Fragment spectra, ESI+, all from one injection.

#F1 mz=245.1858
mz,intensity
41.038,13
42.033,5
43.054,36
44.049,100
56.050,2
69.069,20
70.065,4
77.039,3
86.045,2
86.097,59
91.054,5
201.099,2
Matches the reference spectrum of Leucylleucine. Formula C12H24N2O3, ion [M+H]+, structure CC(C)CC(N)C(O)=NC(CC(C)C)C(=O)O. Isomers are not excluded. (Organic acids and derivatives > Carboxylic acids and derivatives). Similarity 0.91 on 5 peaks. tR 135 s.
Peak formulas, by exact mass: 41.038 C3H5+ | 43.054 C3H7+ | 44.049 C2H6N+ | 69.069 C5H9+ | 86.097 C5H12N+

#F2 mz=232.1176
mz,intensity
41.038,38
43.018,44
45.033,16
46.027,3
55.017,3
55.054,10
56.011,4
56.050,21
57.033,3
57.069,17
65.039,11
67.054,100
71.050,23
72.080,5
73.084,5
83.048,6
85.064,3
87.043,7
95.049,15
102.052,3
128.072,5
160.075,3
Likely formula C10H17NO5 ([M+H]+, ion C10H18NO5+). tR 129 s.
Candidates for C10H17NO5 [M+H]+, with the chance of each: CC(=CC(=O)N(O)CCCC(=O)O)CCO (in silico) 15% | something else 85%
Peak formulas, by exact mass: 41.038 C3H5+ | 43.018 C2H3O+ | 45.033 C2H5O+ | 55.054 C4H7+ | 56.050 C3H6N+ | 57.069 C4H9+ | 65.039 C5H5+ | 67.054 C5H7+ | 71.050 C4H7O+ | 72.080 C4H10N+ | 83.048 C5H7O+ | 95.049 C6H7O+

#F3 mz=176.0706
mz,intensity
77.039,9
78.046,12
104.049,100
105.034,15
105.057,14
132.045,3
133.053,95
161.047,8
Likely formula C10H9NO2 ([M+H]+, ion C10H10NO2+). tR 134 s.
Peak formulas, by exact mass: 77.039 C6H5+ (loss of C4H5NO2) | 78.046 C6H6+• | 104.049 C7H6N+ (loss of C3H4O2) | 105.034 C7H5O+ (loss of C3H5NO) | 105.057 C7H7N+• | 133.053 C8H7NO+•

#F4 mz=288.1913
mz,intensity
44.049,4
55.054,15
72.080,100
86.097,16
Likely formula C13H25N3O4 ([M+H]+, ion C13H26N3O4+). tR 138 s.
Candidates for C13H25N3O4 [M+H]+, with the chance of each: Val-Val-Ala, CC(NC(=O)C(NC(=O)C(N)C(C)C)C(C)C)C(=O)O 27% | Val-Ala-Val, CC(NC(=O)C(N)C(C)C)C(=O)NC(C(=O)O)C(C)C 7% | something else 66%
Peak formulas, by exact mass: 44.049 C2H6N+ | 55.054 C4H7+ | 72.080 C4H10N+ | 86.097 C5H12N+

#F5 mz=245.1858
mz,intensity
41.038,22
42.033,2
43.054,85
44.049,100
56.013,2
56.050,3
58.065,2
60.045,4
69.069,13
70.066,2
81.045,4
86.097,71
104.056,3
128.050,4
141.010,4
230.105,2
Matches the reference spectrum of Leucylleucine. Formula C12H24N2O3, ion [M+H]+, structure CC(C)CC(N)C(O)=NC(CC(C)C)C(=O)O. Isomers are not excluded. Class: Carboxylic acids and derivatives. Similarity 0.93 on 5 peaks. tR 134 s.
Peak formulas, by exact mass: 41.038 C3H5+ | 43.054 C3H7+ | 44.049 C2H6N+ | 69.069 C5H9+ | 86.097 C5H12N+

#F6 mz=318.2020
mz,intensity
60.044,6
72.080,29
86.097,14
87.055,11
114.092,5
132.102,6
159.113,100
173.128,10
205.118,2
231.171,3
Likely formula C14H27N3O5 ([M+H]+, ion C14H28N3O5+). tR 135 s.
Candidates for C14H27N3O5 [M+H]+, with the chance of each: Ser-Val-Leu, CC(C)CC(NC(=O)C(NC(=O)C(N)CO)C(C)C)C(=O)O 15% | Ser-Val-Ile, CCC(C)C(NC(=O)C(NC(=O)C(N)CO)C(C)C)C(=O)O 12% | something else 73%
Peak formulas, by exact mass: 60.044 C2H6NO+ | 72.080 C4H10N+ | 86.097 C5H12N+ | 87.055 C3H7N2O+ | 114.092 C6H12NO+ | 132.102 C6H14NO2+ | 159.113 C7H15N2O2+ | 173.128 C8H17N2O2+

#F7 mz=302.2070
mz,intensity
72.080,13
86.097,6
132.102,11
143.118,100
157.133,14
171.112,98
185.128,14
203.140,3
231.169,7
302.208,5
Likely formula C14H27N3O4 ([M+H]+, ion C14H28N3O4+). Likely class: Polypeptides. tR 137 s.
Candidates for C14H27N3O4 [M+H]+, with the chance of each: Val-Ala-Ile, CCC(C)C(NC(=O)C(C)NC(=O)C(N)C(C)C)C(=O)O 12% | Val-Ala-Leu, CC(C)CC(NC(=O)C(C)NC(=O)C(N)C(C)C)C(=O)O 9% | something else 79%
Peak formulas, by exact mass: 72.080 C4H10N+ | 86.097 C5H12N+ | 132.102 C6H14NO2+ | 143.118 C7H15N2O+ | 157.133 C8H17N2O+ | 171.112 C8H15N2O2+ | 185.128 C9H17N2O2+ | 302.208 precursor

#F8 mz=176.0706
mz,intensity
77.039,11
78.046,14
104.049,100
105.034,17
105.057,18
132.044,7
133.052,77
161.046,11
Likely formula C10H9NO2 ([M+H]+, ion C10H10NO2+). tR 139 s.
Peak formulas, by exact mass: 77.039 C6H5+ (loss of C4H5NO2) | 78.046 C6H6+• | 104.049 C7H6N+ (loss of C3H4O2) | 105.034 C7H5O+ (loss of C3H5NO) | 105.057 C7H7N+• | 132.044 C8H6NO+ (loss of C2H4O) | 133.052 C8H7NO+• | 161.046 C9H7NO2+•

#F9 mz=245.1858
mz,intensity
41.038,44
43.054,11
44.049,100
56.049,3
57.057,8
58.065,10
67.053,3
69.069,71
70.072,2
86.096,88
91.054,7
Likely formula C12H24N2O3 ([M+H]+, ion C12H25N2O3+). Likely class: Carboxylic acids and derivatives. tR 139 s.
Peak formulas, by exact mass: 41.038 C3H5+ | 43.054 C3H7+ | 44.049 C2H6N+ | 58.065 C3H8N+ | 69.069 C5H9+ | 86.096 C5H12N+ | 91.054 C7H7+

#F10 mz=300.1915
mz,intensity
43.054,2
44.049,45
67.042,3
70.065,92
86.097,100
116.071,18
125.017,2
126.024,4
Likely formula C14H25N3O4 ([M+H]+, ion C14H26N3O4+). tR 129 s.
Candidates for C14H25N3O4 [M+H]+, with the chance of each: Leu-Ala-Pro, CC(C)CC(N)C(=O)NC(C)C(=O)N1CCCC1C(=O)O 6% | Ala-Leu-Pro, CC(C)CC(NC(=O)C(C)N)C(=O)N1CCCC1C(=O)O 5% | something else 89%
Peak formulas, by exact mass: 44.049 C2H6N+ | 70.065 C4H8N+ | 86.097 C5H12N+ | 116.071 C5H10NO2+

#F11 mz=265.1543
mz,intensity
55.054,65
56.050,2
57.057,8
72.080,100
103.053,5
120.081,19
[M+H]+, C14H20N2O3, CC(C)C(N)C(=O)NC(Cc1ccccc1)C(=O)O, Valylphenylalanine [level 2]. Belongs to Organic acids and derivatives > Carboxylic acids and derivatives. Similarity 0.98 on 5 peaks. tR 141 s.
Peak formulas, by exact mass: 55.054 C4H7+ | 56.050 C3H6N+ | 72.080 C4H10N+ valine immonium | 103.053 C8H7+ | 120.081 C8H10N+ phenylalanine immonium

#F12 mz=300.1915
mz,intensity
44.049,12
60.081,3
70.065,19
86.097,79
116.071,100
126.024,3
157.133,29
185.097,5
Likely formula C14H25N3O4 ([M+H]+, ion C14H26N3O4+). Likely class: Carboxylic acids and derivatives. tR 133 s.
Candidates for C14H25N3O4 [M+H]+, with the chance of each: Ala-Ile-Pro, CCC(C)C(NC(=O)C(C)N)C(=O)N1CCCC1C(=O)O 11% | Ala-Leu-Pro, CC(C)CC(NC(=O)C(C)N)C(=O)N1CCCC1C(=O)O 9% | something else 80%
Peak formulas, by exact mass: 44.049 C2H6N+ | 70.065 C4H8N+ | 86.097 C5H12N+ | 116.071 C5H10NO2+ | 157.133 C8H17N2O+ | 185.097 C13H13O+

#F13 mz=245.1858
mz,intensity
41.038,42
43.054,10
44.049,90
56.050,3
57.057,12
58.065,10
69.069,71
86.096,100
Likely formula C12H24N2O3 ([M+H]+, ion C12H25N2O3+). Likely class: Carboxylic acids and derivatives. tR 136 s.
Peak formulas, by exact mass: 41.038 C3H5+ | 43.054 C3H7+ | 44.049 C2H6N+ | 58.065 C3H8N+ | 69.069 C5H9+ | 86.096 C5H12N+

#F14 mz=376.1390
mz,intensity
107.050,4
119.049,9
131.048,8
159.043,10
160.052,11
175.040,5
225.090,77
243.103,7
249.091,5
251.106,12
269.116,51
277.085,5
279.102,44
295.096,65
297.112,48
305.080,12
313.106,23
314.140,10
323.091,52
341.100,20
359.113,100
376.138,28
Ion formula C19H22NO7+; adduct and structure open. tR 141 s.
Peak formulas, by exact mass: 119.049 C8H7O+ | 131.048 C9H7O+ | 159.043 C10H7O2+ | 160.052 C10H8O2+• | 225.090 C15H13O2+ | 249.091 C17H13O2+ | 251.106 C17H15O2+ | 269.116 C17H17O3+ | 277.085 C18H13O3+ (loss of CH9NO4) | 279.102 C18H15O3+ (loss of CH7NO4) | 295.096 C18H15O4+ (loss of CH7NO3) | 297.112 C18H17O4+ (loss of CH5NO3) | 305.080 C19H13O4+ (loss of H9NO3) | 313.106 C18H17O5+ (loss of CH5NO2) | 314.140 C18H20NO4+ (loss of CH2O3) | 323.091 C19H15O5+ (loss of 2 H2O + NH3) | 359.113 C19H19O7+ (loss of NH3) | 376.138 precursor

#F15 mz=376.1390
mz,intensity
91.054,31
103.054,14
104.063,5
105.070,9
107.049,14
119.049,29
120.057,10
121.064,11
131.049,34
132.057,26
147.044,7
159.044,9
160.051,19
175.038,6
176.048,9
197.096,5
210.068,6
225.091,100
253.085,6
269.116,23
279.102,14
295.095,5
Tentative composition C19H22NO7+. tR 141 s.
Peak formulas, by exact mass: 91.054 C7H7+ | 103.054 C8H7+ | 105.070 C8H9+ | 107.049 C7H7O+ | 119.049 C8H7O+ | 121.064 C8H9O+ | 131.049 C9H7O+ | 132.057 C9H8O+• | 147.044 C9H7O2+ | 159.044 C10H7O2+ | 160.051 C10H8O2+• | 175.038 C10H7O3+ | 197.096 C14H13O+ | 225.091 C15H13O2+ | 253.085 C16H13O3+ | 269.116 C17H17O3+ | 279.102 C18H15O3+ (loss of CH7NO4)

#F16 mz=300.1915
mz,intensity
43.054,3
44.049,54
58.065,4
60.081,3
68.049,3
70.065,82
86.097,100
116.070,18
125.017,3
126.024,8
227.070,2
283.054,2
Likely formula C14H25N3O4 ([M+H]+, ion C14H26N3O4+). tR 131 s.
Candidates for C14H25N3O4 [M+H]+, with the chance of each: Leu-Ala-Pro, CC(C)CC(N)C(=O)NC(C)C(=O)N1CCCC1C(=O)O 6% | Ala-Leu-Pro, CC(C)CC(NC(=O)C(C)N)C(=O)N1CCCC1C(=O)O 5% | something else 89%
Peak formulas, by exact mass: 44.049 C2H6N+ | 70.065 C4H8N+ | 86.097 C5H12N+ | 116.070 C5H10NO2+

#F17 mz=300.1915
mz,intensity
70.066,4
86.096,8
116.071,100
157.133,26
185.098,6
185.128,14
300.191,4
Likely formula C14H25N3O4 ([M+H]+, ion C14H26N3O4+). Likely class: Carboxylic acids and derivatives. tR 131 s.
Candidates for C14H25N3O4 [M+H]+, with the chance of each: Ala-Ile-Pro, CCC(C)C(NC(=O)C(C)N)C(=O)N1CCCC1C(=O)O 11% | Ala-Leu-Pro, CC(C)CC(NC(=O)C(C)N)C(=O)N1CCCC1C(=O)O 9% | something else 80%
Peak formulas, by exact mass: 86.096 C5H12N+ | 116.071 C5H10NO2+ | 157.133 C8H17N2O+ | 185.128 C9H17N2O2+ | 300.191 precursor

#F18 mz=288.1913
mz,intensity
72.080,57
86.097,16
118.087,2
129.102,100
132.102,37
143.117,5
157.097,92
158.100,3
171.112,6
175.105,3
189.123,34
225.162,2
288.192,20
Likely formula C13H25N3O4 ([M+H]+, ion C13H26N3O4+). Likely class: Carboxylic acids and derivatives. tR 137 s.
Candidates for C13H25N3O4 [M+H]+, with the chance of each: Gly-Val-Leu, CC(C)CC(NC(=O)C(NC(=O)CN)C(C)C)C(=O)O 32% | Gly-Val-Ile, CCC(C)C(NC(=O)C(NC(=O)CN)C(C)C)C(=O)O 7% | something else 61%
Peak formulas, by exact mass: 72.080 C4H10N+ | 86.097 C5H12N+ | 129.102 C6H13N2O+ | 132.102 C6H14NO2+ | 143.117 C7H15N2O+ | 157.097 C7H13N2O2+ | 171.112 C8H15N2O2+ | 189.123 C8H17N2O3+ (loss of C5H9NO) | 288.192 precursor

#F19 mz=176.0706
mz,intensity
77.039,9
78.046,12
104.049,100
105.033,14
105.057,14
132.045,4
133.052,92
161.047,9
Likely formula C10H9NO2 ([M+H]+, ion C10H10NO2+). tR 136 s.
Peak formulas, by exact mass: 77.039 C6H5+ (loss of C4H5NO2) | 78.046 C6H6+• | 104.049 C7H6N+ (loss of C3H4O2) | 105.033 C7H5O+ (loss of C3H5NO) | 105.057 C7H7N+• | 133.052 C8H7NO+•

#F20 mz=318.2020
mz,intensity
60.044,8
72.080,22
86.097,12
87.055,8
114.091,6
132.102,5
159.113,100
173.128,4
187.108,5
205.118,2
Likely formula C14H27N3O5 ([M+H]+, ion C14H28N3O5+). Likely class: Carboxylic acids and derivatives. tR 134 s.
Candidates for C14H27N3O5 [M+H]+, with the chance of each: Ser-Val-Leu, CC(C)CC(NC(=O)C(NC(=O)C(N)CO)C(C)C)C(=O)O 15% | Ser-Val-Ile, CCC(C)C(NC(=O)C(NC(=O)C(N)CO)C(C)C)C(=O)O 12% | something else 73%
Peak formulas, by exact mass: 60.044 C2H6NO+ | 72.080 C4H10N+ | 86.097 C5H12N+ | 87.055 C3H7N2O+ | 114.091 C6H12NO+ | 132.102 C6H14NO2+ | 159.113 C7H15N2O2+ | 187.108 C8H15N2O3+

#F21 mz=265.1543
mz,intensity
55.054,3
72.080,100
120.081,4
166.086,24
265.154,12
Putatively Valylphenylalanine (C14H20N2O3, [M+H]+): c1ccccc1CC(NC(=O)C(N)C(C)C)C(=O)O. Belongs to Organic acids and derivatives / Carboxylic acids and derivatives. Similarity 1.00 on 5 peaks. tR 141 s.
Peak formulas, by exact mass: 55.054 C4H7+ | 72.080 C4H10N+ valine immonium | 120.081 C8H10N+ phenylalanine immonium | 166.086 C9H12NO2+ (loss of C5H9NO) | 265.154 precursor

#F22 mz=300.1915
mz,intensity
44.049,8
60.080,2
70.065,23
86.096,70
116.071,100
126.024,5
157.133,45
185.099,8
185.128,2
Likely formula C14H25N3O4 ([M+H]+, ion C14H26N3O4+). Likely class: Carboxylic acids and derivatives. tR 131 s.
Candidates for C14H25N3O4 [M+H]+, with the chance of each: Ala-Ile-Pro, CCC(C)C(NC(=O)C(C)N)C(=O)N1CCCC1C(=O)O 11% | Ala-Leu-Pro, CC(C)CC(NC(=O)C(C)N)C(=O)N1CCCC1C(=O)O 9% | something else 80%
Peak formulas, by exact mass: 44.049 C2H6N+ | 70.065 C4H8N+ | 86.096 C5H12N+ | 116.071 C5H10NO2+ | 157.133 C8H17N2O+

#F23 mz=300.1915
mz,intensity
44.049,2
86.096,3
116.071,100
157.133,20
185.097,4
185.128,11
Likely formula C14H25N3O4 ([M+H]+, ion C14H26N3O4+). Likely class: Carboxylic acids and derivatives. tR 133 s.
Candidates for C14H25N3O4 [M+H]+, with the chance of each: Ala-Ile-Pro, CCC(C)C(NC(=O)C(C)N)C(=O)N1CCCC1C(=O)O 11% | Ala-Leu-Pro, CC(C)CC(NC(=O)C(C)N)C(=O)N1CCCC1C(=O)O 9% | something else 80%
Peak formulas, by exact mass: 116.071 C5H10NO2+ | 157.133 C8H17N2O+ | 185.128 C9H17N2O2+

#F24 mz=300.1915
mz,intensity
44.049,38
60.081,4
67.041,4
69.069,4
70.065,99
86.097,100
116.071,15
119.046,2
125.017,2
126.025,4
Likely formula C14H25N3O4 ([M+H]+, ion C14H26N3O4+). tR 133 s.
Candidates for C14H25N3O4 [M+H]+, with the chance of each: Leu-Ala-Pro, CC(C)CC(N)C(=O)NC(C)C(=O)N1CCCC1C(=O)O 6% | Ala-Leu-Pro, CC(C)CC(NC(=O)C(C)N)C(=O)N1CCCC1C(=O)O 5% | something else 89%
Peak formulas, by exact mass: 44.049 C2H6N+ | 60.081 C3H10N+ | 70.065 C4H8N+ | 86.097 C5H12N+ | 116.071 C5H10NO2+

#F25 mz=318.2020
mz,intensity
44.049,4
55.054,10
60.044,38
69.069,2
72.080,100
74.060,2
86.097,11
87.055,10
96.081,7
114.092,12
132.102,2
Likely formula C14H27N3O5 ([M+H]+, ion C14H28N3O5+). Likely class: Carboxylic acids and derivatives. tR 135 s.
Candidates for C14H27N3O5 [M+H]+, with the chance of each: Ser-Val-Leu, CC(C)CC(NC(=O)C(NC(=O)C(N)CO)C(C)C)C(=O)O 12% | Ser-Leu-Val, CC(C)CC(NC(=O)C(N)CO)C(=O)NC(C(=O)O)C(C)C 6% | Ser-Val-Ile, CCC(C)C(NC(=O)C(NC(=O)C(N)CO)C(C)C)C(=O)O 4% | something else 78%
Peak formulas, by exact mass: 55.054 C4H7+ | 60.044 C2H6NO+ | 72.080 C4H10N+ | 86.097 C5H12N+ | 87.055 C3H7N2O+ | 96.081 C6H10N+ | 114.092 C6H12NO+

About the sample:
Source: Penicillium atrosanguineum
Acquired on: 6545 Q-TOF LC/MS
Preparation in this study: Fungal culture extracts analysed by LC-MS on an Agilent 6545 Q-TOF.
Project: Phoenicin switch: Penicillium atrosanguineum on various growth media
